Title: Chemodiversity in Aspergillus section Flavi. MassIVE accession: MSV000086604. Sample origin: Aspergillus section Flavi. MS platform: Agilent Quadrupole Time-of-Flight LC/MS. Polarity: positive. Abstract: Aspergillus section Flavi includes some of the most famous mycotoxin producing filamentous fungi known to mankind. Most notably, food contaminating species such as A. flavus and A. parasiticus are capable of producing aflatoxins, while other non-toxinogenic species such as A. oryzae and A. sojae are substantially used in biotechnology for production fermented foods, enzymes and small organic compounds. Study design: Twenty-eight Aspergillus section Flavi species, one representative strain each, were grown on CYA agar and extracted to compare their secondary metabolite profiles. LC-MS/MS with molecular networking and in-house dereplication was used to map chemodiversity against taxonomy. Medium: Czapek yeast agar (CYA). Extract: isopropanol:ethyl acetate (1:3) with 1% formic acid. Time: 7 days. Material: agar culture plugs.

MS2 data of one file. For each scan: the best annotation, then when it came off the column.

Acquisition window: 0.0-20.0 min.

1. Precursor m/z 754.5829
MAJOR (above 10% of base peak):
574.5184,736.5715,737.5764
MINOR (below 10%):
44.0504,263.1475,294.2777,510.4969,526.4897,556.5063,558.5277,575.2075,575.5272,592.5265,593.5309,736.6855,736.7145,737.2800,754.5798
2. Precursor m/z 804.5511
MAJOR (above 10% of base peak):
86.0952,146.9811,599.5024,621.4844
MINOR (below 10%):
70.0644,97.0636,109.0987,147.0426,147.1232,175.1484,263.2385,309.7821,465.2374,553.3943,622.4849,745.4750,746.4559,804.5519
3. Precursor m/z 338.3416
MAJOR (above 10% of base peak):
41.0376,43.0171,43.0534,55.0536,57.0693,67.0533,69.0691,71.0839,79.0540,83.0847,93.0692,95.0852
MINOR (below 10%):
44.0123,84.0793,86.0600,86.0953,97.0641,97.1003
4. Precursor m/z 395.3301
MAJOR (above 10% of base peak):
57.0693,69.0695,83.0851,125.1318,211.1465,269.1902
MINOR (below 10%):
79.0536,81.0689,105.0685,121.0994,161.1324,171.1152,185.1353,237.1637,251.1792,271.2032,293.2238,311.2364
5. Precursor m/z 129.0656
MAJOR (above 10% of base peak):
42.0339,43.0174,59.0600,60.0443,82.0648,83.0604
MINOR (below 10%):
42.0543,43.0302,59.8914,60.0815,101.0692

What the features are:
1 (754.5829): [M+H]+ of HexCer 37:3;O3, C43H79NO9. Observed at 14.9 min.
Peaks: 556.5063: C37H66NO2+; 574.5184: C37H68NO3+; 592.5265: C37H70NO4+; 736.5715: C43H78NO8+ (loss of H2O); 754.5798: C43H80NO9+ (precursor)
2 (804.5511): Likely formula C44H80NO8P ([M+Na]+, ion C44H80NNaO8P+). Likely class: Glycerophospholipids. Observed at 15.0 min.
Peaks: 70.0644: C4H8N+; 86.0952: C5H12N+; 146.9811: C2H5NaO4P+; 599.5024: C39H67O4+; 745.4750: C41H71NaO8P+ (loss of C3H9N); 804.5519: C44H80NNaO8P+ (precursor)
3 (338.3416): Composition C22H44NO+; not identified further. Likely class: Fatty Acyls. Observed at 14.1 min.
Peaks: 41.0376: C3H5+; 43.0171: C2H3O+; 43.0534: C3H7+; 44.0123: CH2NO+; 55.0536: C4H7+; 57.0693: C4H9+; 67.0533: C5H7+; 69.0691: C5H9+; 79.0540: C6H7+; 83.0847: C6H11+; 86.0600: C4H8NO+; 86.0953: C5H12N+; 93.0692: C7H9+; 95.0852: C7H11+; 97.0641: C6H9O+; 97.1003: C7H13+
4 (395.3301): Composition C28H43O+; not identified further. Likely class: Steroids and steroid derivatives. Observed at 14.0 min.
Peaks: 57.0693: C4H9+; 69.0695: C5H9+; 79.0536: C6H7+; 81.0689: C6H9+; 83.0851: C6H11+; 125.1318: C9H17+; 161.1324: C12H17+; 237.1637: C18H21+; 251.1792: C19H23+; 269.1902: C19H25O+; 311.2364: C22H31O+ (loss of C6H12)
5 (129.0656): Composition C5H9N2O2+; not identified further. Observed at 17.0 min.
Peaks: 42.0339: C2H4N+ (loss of C3H5NO2); 43.0174: C2H3O+ (loss of C3H6N2O); 59.0600: C2H7N2+ (loss of C3H2O2); 60.0443: C2H6NO+ (loss of C3H3NO); 83.0604: C4H7N2+ (loss of CH2O2)
